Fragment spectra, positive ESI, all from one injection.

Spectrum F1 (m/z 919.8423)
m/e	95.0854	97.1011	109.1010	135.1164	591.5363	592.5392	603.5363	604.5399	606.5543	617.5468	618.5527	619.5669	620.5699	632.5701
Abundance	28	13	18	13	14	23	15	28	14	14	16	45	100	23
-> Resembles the [M+NH4]+ spectrum of TG 53:2 (m/z 890.8171); the precursor differs by +CH3N. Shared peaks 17, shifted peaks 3. Ion C57H111N2O6+, neutral C57H107NO6. The formula is firmer than the structure. RT = 1726 s.
Fragment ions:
95.0854 = C7H11+
97.1011 = C7H13+
109.1010 = C8H13+
135.1164 = C10H15+
591.5363 = C38H71O4+
603.5363 = C39H71O4+
617.5468 = C35H73N2O6+
619.5669 = C40H75O4+

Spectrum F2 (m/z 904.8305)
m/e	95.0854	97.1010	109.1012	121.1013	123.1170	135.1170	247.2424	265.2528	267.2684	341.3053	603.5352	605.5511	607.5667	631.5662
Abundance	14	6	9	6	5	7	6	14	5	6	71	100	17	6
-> Level 3: TG 54:2 | C57H106O6 | [M+NH4]+. RT = 1728 s.
Fragment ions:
95.0854 = C7H11+
97.1010 = C7H13+
109.1012 = C8H13+
121.1013 = C9H13+
123.1170 = C9H15+
135.1170 = C10H15+
247.2424 = C18H31+
265.2528 = C18H33O+
267.2684 = C18H35O+
341.3053 = C21H41O3+
603.5352 = C39H71O4+
605.5511 = C39H73O4+
607.5667 = C39H75O4+
631.5662 = C41H75O4+

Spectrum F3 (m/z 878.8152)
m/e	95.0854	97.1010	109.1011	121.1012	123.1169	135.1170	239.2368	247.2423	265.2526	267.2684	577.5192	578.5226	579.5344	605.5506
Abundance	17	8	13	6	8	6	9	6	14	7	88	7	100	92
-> [M+NH4]+ of TG 52:1, C55H104O6 (rule-based lipid annotation). Sum composition; the individual chains are not resolved. RT = 1728 s.
Fragment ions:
95.0854 = C7H11+
97.1010 = C7H13+
109.1011 = C8H13+
121.1012 = C9H13+
123.1169 = C9H15+
135.1170 = C10H15+
239.2368 = C16H31O+
247.2423 = C18H31+
265.2526 = C18H33O+
267.2684 = C18H35O+
577.5192 = C37H69O4+
579.5344 = C37H71O4+
605.5506 = C39H73O4+

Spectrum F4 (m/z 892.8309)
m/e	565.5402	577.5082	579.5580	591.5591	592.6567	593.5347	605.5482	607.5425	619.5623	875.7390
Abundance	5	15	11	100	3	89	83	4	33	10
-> The ion is C56H110NO6+. Estimated probability 0.96. RT = 1731 s.
Fragment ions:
577.5082 = C36H67NO4+•
605.5482 = C39H73O4+

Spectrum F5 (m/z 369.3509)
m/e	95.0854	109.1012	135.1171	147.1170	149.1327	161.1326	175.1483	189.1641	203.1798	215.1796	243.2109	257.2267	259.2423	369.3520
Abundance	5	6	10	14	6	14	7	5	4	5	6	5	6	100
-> The ion is C27H45+. Likely class: Steroids and steroid derivatives. Estimated probability 1.00. RT = 1732 s.
Fragment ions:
95.0854 = C7H11+
109.1012 = C8H13+
135.1171 = C10H15+
147.1170 = C11H15+
149.1327 = C11H17+
161.1326 = C12H17+
175.1483 = C13H19+
189.1641 = C14H21+
203.1798 = C15H23+
215.1796 = C16H23+
243.2109 = C18H27+
257.2267 = C19H29+
259.2423 = C19H31+
369.3520 = C27H45+ (precursor)

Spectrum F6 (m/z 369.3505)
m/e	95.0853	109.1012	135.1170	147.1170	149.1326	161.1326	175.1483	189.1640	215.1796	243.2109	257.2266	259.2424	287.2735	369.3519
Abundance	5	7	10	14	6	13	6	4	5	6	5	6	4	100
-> The ion is C27H45+. Estimated probability 1.00. RT = 1742 s.
Fragment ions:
95.0853 = C7H11+
109.1012 = C8H13+
135.1170 = C10H15+
147.1170 = C11H15+
149.1326 = C11H17+
161.1326 = C12H17+
175.1483 = C13H19+
189.1640 = C14H21+
215.1796 = C16H23+
243.2109 = C18H27+
257.2266 = C19H29+
259.2424 = C19H31+
287.2735 = C21H35+
369.3519 = C27H45+ (precursor)

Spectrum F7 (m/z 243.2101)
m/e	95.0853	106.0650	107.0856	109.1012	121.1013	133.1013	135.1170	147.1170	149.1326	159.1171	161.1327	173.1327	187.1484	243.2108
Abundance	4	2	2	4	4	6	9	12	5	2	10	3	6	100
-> The ion is C18H27+. Estimated probability 1.00. RT = 1743 s.
Fragment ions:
95.0853 = C7H11+
107.0856 = C8H11+
109.1012 = C8H13+
121.1013 = C9H13+
133.1013 = C10H13+
135.1170 = C10H15+
147.1170 = C11H15+
149.1326 = C11H17+
159.1171 = C12H15+
161.1327 = C12H17+
173.1327 = C13H17+
187.1484 = C14H19+
243.2108 = C18H27+ (precursor)

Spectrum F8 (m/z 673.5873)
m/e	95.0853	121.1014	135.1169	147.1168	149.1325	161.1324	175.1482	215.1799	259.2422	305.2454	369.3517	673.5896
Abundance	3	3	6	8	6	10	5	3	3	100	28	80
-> Likely formula C45H78O2 ([M+Na]+, ion C45H78NaO2+). Likely class: Steroids and steroid derivatives. Estimated probability 0.97. RT = 1748 s.
Fragment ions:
135.1169 = C10H15+
147.1168 = C11H15+
149.1325 = C11H17+
161.1324 = C12H17+
175.1482 = C13H19+
305.2454 = C18H34NaO2+
369.3517 = C27H45+
673.5896 = C45H78NaO2+ (precursor)

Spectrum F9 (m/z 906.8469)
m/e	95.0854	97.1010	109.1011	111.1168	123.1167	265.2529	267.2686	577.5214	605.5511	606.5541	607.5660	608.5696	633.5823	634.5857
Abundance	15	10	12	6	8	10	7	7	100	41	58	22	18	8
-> Lipid: TG 54:1 (C57H108O6, [M+NH4]+). RT = 1749 s.
Fragment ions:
95.0854 = C7H11+
97.1010 = C7H13+
109.1011 = C8H13+
111.1168 = C8H15+
123.1167 = C9H15+
265.2529 = C18H33O+
267.2686 = C18H35O+
577.5214 = C37H69O4+
605.5511 = C39H73O4+
607.5660 = C39H75O4+
633.5823 = C41H77O4+

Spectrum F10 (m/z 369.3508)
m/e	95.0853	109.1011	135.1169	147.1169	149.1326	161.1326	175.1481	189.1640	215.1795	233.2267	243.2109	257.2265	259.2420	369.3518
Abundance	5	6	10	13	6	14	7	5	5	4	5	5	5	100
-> The ion is C27H45+. Possibly formed in the source. Estimated probability 1.00. RT = 1751 s.
Fragment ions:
95.0853 = C7H11+
109.1011 = C8H13+
135.1169 = C10H15+
147.1169 = C11H15+
149.1326 = C11H17+
161.1326 = C12H17+
175.1481 = C13H19+
189.1640 = C14H21+
215.1795 = C16H23+
233.2267 = C17H29+
243.2109 = C18H27+
257.2265 = C19H29+
259.2420 = C19H31+
369.3518 = C27H45+ (precursor)

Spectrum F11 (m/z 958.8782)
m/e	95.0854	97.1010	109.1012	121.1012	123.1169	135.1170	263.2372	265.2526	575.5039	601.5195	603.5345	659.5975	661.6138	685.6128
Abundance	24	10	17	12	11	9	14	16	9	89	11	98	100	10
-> Lipid: TG 58:3 (C61H112O6, [M+NH4]+). Sum composition; the individual chains are not resolved. RT = 1755 s.
Fragment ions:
95.0854 = C7H11+
97.1010 = C7H13+
109.1012 = C8H13+
121.1012 = C9H13+
123.1169 = C9H15+
135.1170 = C10H15+
263.2372 = C18H31O+
265.2526 = C18H33O+
575.5039 = C37H67O4+
601.5195 = C39H69O4+
603.5345 = C39H71O4+
659.5975 = C43H79O4+
661.6138 = C43H81O4+
685.6128 = C45H81O4+

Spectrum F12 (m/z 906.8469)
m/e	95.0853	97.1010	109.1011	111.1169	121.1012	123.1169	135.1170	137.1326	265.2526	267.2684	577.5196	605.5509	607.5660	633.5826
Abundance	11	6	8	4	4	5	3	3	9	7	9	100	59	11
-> [M+NH4]+ of TG 54:1, C57H108O6 (rule-based lipid annotation). RT = 1759 s.
Fragment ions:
95.0853 = C7H11+
97.1010 = C7H13+
109.1011 = C8H13+
123.1169 = C9H15+
265.2526 = C18H33O+
267.2684 = C18H35O+
577.5196 = C37H69O4+
605.5509 = C39H73O4+
607.5660 = C39H75O4+
633.5826 = C41H77O4+

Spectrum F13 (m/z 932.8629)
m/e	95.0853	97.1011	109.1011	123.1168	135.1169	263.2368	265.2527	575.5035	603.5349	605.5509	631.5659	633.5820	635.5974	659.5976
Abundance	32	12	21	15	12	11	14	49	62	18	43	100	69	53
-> [M+NH4]+ of TG 56:2, C59H110O6 (rule-based lipid annotation). RT = 1760 s.
Fragment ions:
95.0853 = C7H11+
97.1011 = C7H13+
109.1011 = C8H13+
123.1168 = C9H15+
135.1169 = C10H15+
263.2368 = C18H31O+
265.2527 = C18H33O+
575.5035 = C37H67O4+
603.5349 = C39H71O4+
605.5509 = C39H73O4+
631.5659 = C41H75O4+
633.5820 = C41H77O4+
635.5974 = C41H79O4+
659.5976 = C43H79O4+

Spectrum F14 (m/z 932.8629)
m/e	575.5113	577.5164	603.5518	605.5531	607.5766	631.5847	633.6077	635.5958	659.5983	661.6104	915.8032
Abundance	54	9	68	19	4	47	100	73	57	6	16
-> The ion is C59H114NO6+. Likely class: Glycerolipids. Estimated probability 0.97. RT = 1760 s.
Fragment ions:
605.5531 = C39H73O4+
635.5958 = C41H79O4+
659.5983 = C43H79O4+

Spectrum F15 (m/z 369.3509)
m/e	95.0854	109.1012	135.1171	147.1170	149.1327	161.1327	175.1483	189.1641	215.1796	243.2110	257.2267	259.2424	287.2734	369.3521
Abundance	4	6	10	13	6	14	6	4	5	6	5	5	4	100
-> The ion is C27H45+. Estimated probability 1.00. RT = 1761 s.
Fragment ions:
95.0854 = C7H11+
109.1012 = C8H13+
135.1171 = C10H15+
147.1170 = C11H15+
149.1327 = C11H17+
161.1327 = C12H17+
175.1483 = C13H19+
189.1641 = C14H21+
215.1796 = C16H23+
243.2110 = C18H27+
257.2267 = C19H29+
259.2424 = C19H31+
287.2734 = C21H35+
369.3521 = C27H45+ (precursor)

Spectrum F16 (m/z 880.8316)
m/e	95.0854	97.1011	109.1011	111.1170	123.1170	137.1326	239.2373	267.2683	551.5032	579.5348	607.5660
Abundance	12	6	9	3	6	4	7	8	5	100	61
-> Lipid: TG 52:0 (C55H106O6, [M+NH4]+). Sum composition; the individual chains are not resolved. RT = 1762 s.
Fragment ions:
95.0854 = C7H11+
97.1011 = C7H13+
109.1011 = C8H13+
123.1170 = C9H15+
239.2373 = C16H31O+
267.2683 = C18H35O+
551.5032 = C35H67O4+
579.5348 = C37H71O4+
607.5660 = C39H75O4+

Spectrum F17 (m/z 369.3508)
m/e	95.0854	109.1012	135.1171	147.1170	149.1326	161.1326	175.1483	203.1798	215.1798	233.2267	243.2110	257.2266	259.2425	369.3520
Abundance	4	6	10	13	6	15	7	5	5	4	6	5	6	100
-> The ion is C27H45+. Estimated probability 1.00. RT = 1771 s.
Fragment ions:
95.0854 = C7H11+
109.1012 = C8H13+
135.1171 = C10H15+
147.1170 = C11H15+
149.1326 = C11H17+
161.1326 = C12H17+
175.1483 = C13H19+
203.1798 = C15H23+
215.1798 = C16H23+
233.2267 = C17H29+
243.2110 = C18H27+
257.2266 = C19H29+
259.2425 = C19H31+
369.3520 = C27H45+ (precursor)

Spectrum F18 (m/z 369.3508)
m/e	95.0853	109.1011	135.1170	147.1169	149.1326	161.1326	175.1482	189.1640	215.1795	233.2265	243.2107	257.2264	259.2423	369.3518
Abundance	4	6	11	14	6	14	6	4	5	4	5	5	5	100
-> The ion is C27H45+. Likely class: Steroids and steroid derivatives. Estimated probability 1.00. RT = 1781 s.
Fragment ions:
95.0853 = C7H11+
109.1011 = C8H13+
135.1170 = C10H15+
147.1169 = C11H15+
149.1326 = C11H17+
161.1326 = C12H17+
175.1482 = C13H19+
189.1640 = C14H21+
215.1795 = C16H23+
233.2265 = C17H29+
243.2107 = C18H27+
257.2264 = C19H29+
259.2423 = C19H31+
369.3518 = C27H45+ (precursor)

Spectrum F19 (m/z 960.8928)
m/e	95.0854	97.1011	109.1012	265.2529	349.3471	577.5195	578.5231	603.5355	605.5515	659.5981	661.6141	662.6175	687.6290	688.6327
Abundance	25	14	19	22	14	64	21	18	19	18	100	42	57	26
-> Level 3: TG 58:2 | C61H114O6 | [M+NH4]+. RT = 1787 s.
Fragment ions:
95.0854 = C7H11+
97.1011 = C7H13+
109.1012 = C8H13+
265.2529 = C18H33O+
349.3471 = C24H45O+
577.5195 = C37H69O4+
603.5355 = C39H71O4+
605.5515 = C39H73O4+
659.5981 = C43H79O4+
661.6141 = C43H81O4+
687.6290 = C45H83O4+

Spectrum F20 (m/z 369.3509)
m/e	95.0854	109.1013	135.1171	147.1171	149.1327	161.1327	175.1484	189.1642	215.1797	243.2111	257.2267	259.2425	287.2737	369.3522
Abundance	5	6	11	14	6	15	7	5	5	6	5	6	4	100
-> The ion is C27H45+. Estimated probability 1.00. RT = 1791 s.
Fragment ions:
95.0854 = C7H11+
109.1013 = C8H13+
135.1171 = C10H15+
147.1171 = C11H15+
149.1327 = C11H17+
161.1327 = C12H17+
175.1484 = C13H19+
189.1642 = C14H21+
215.1797 = C16H23+
243.2111 = C18H27+
257.2267 = C19H29+
259.2425 = C19H31+
287.2737 = C21H35+
369.3522 = C27H45+ (precursor)

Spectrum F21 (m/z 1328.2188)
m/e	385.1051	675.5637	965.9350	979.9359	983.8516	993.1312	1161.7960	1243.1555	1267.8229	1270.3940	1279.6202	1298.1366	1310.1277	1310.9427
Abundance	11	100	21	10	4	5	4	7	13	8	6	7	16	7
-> Unknown. RT = 1796 s

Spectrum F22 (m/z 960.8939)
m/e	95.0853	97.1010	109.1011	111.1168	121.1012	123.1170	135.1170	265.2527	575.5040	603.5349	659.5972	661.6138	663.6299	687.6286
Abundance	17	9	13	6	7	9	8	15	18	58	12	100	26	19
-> Lipid: TG 58:2 (C61H114O6, [M+NH4]+). RT = 1797 s.
Fragment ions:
95.0853 = C7H11+
97.1010 = C7H13+
109.1011 = C8H13+
111.1168 = C8H15+
121.1012 = C9H13+
123.1170 = C9H15+
135.1170 = C10H15+
265.2527 = C18H33O+
575.5040 = C37H67O4+
603.5349 = C39H71O4+
659.5972 = C43H79O4+
661.6138 = C43H81O4+
663.6299 = C43H83O4+
687.6286 = C45H83O4+

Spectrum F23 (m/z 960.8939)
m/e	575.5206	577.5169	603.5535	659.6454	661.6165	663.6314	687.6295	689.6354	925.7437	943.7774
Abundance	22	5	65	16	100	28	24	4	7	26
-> triacylglycerol; TG 58:2; C61H114O6; [M+NH4]+. RT = 1798 s.
Fragment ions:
577.5169 = C37H69O4+
663.6314 = C43H83O4+
687.6295 = C45H83O4+

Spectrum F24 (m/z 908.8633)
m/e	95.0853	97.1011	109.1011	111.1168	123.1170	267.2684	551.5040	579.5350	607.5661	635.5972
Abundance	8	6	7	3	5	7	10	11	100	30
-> [M+NH4]+ of TG 54:0, C57H110O6 (rule-based lipid annotation). RT = 1798 s.
Fragment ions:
95.0853 = C7H11+
97.1011 = C7H13+
109.1011 = C8H13+
123.1170 = C9H15+
267.2684 = C18H35O+
551.5040 = C35H67O4+
579.5350 = C37H71O4+
607.5661 = C39H75O4+
635.5972 = C41H79O4+

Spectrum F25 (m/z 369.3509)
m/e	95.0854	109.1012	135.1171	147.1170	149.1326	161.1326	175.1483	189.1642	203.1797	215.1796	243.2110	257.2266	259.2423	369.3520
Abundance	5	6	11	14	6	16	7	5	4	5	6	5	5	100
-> The ion is C27H45+. Likely class: Steroids and steroid derivatives. Estimated probability 1.00. RT = 1800 s.
Fragment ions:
95.0854 = C7H11+
109.1012 = C8H13+
135.1171 = C10H15+
147.1170 = C11H15+
149.1326 = C11H17+
161.1326 = C12H17+
175.1483 = C13H19+
189.1642 = C14H21+
203.1797 = C15H23+
215.1796 = C16H23+
243.2110 = C18H27+
257.2266 = C19H29+
259.2423 = C19H31+
369.3520 = C27H45+ (precursor)

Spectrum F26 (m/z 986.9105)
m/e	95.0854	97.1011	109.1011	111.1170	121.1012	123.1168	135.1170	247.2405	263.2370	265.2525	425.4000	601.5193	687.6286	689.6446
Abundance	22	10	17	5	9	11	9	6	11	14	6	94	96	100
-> [M+NH4]+ of TG 60:3, C63H116O6 (rule-based lipid annotation). Sum composition; the individual chains are not resolved. RT = 1801 s.
Fragment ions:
95.0854 = C7H11+
97.1011 = C7H13+
109.1011 = C8H13+
111.1170 = C8H15+
121.1012 = C9H13+
123.1168 = C9H15+
135.1170 = C10H15+
263.2370 = C18H31O+
265.2525 = C18H33O+
425.4000 = C27H53O3+
601.5193 = C39H69O4+
687.6286 = C45H83O4+
689.6446 = C45H85O4+

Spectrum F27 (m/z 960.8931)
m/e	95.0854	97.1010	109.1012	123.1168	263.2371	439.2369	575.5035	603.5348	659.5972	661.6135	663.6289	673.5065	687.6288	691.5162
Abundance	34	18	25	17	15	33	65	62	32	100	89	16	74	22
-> The ion is C61H118NO6+. Estimated probability 1.00. RT = 1808 s.
Fragment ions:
95.0854 = C7H11+
97.1010 = C7H13+
109.1012 = C8H13+
123.1168 = C9H15+
263.2371 = C18H31O+
575.5035 = C37H67O4+
603.5348 = C39H71O4+
659.5972 = C43H79O4+
661.6135 = C43H81O4+
663.6289 = C43H83O4+
687.6288 = C45H83O4+

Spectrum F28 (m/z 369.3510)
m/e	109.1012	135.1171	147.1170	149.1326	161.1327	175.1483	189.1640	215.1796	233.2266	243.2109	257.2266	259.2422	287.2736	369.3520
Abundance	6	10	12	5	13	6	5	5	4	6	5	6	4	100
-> The ion is C27H45+. Estimated probability 1.00. RT = 1811 s.
Fragment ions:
109.1012 = C8H13+
135.1171 = C10H15+
147.1170 = C11H15+
149.1326 = C11H17+
161.1327 = C12H17+
175.1483 = C13H19+
189.1640 = C14H21+
215.1796 = C16H23+
233.2266 = C17H29+
243.2109 = C18H27+
257.2266 = C19H29+
259.2422 = C19H31+
287.2736 = C21H35+
369.3520 = C27H45+ (precursor)

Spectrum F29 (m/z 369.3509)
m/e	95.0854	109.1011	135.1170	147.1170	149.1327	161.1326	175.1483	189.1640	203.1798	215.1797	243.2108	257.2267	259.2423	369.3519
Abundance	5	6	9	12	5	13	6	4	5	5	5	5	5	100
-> The ion is C27H45+. Estimated probability 1.00. RT = 1822 s.
Fragment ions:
95.0854 = C7H11+
109.1011 = C8H13+
135.1170 = C10H15+
147.1170 = C11H15+
149.1327 = C11H17+
161.1326 = C12H17+
175.1483 = C13H19+
189.1640 = C14H21+
203.1798 = C15H23+
215.1797 = C16H23+
243.2108 = C18H27+
257.2267 = C19H29+
259.2423 = C19H31+
369.3519 = C27H45+ (precursor)

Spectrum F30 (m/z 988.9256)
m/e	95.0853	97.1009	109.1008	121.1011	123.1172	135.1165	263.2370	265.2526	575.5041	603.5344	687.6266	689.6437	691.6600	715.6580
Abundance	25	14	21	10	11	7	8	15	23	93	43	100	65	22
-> [M+NH4]+ of TG 60:2, C63H118O6 (rule-based lipid annotation). RT = 1850 s.
Fragment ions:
95.0853 = C7H11+
97.1009 = C7H13+
109.1008 = C8H13+
121.1011 = C9H13+
123.1172 = C9H15+
135.1165 = C10H15+
263.2370 = C18H31O+
265.2526 = C18H33O+
575.5041 = C37H67O4+
603.5344 = C39H71O4+
687.6266 = C45H83O4+
689.6437 = C45H85O4+
691.6600 = C45H87O4+
715.6580 = C47H87O4+

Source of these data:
MS platform: LTQ Velos ETD
Method: LC-MS/MS lipidomics positive mode
Run type: pooled QC
Data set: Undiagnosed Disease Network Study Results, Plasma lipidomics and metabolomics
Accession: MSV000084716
